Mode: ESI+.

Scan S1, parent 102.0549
++++ (> 50 %) at m/z 43.0549 [C3H7+],60.0814.
+++ (15–50 %) at m/z 42.0348 [C2H4N+],45.0350,41.0397.
++ (4–15 %) at m/z 58.0656 [C3H8N+],44.0562,61.0728,59.0719.
Interpretation: C4H8NO2+; most likely C4H7NO2 as [M+H]+. No structure assigned. Retention time: 3.6 min.

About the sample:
Source: Fraxinus excelsior
MS platform: 6520 Q-TOF LC/MS (Agilent)
Sample metadata: material: leaf; extract: 80% methanol; genotype: tree genotype D; health: low susceptibility to ash dieback (tolerant)
Dataset: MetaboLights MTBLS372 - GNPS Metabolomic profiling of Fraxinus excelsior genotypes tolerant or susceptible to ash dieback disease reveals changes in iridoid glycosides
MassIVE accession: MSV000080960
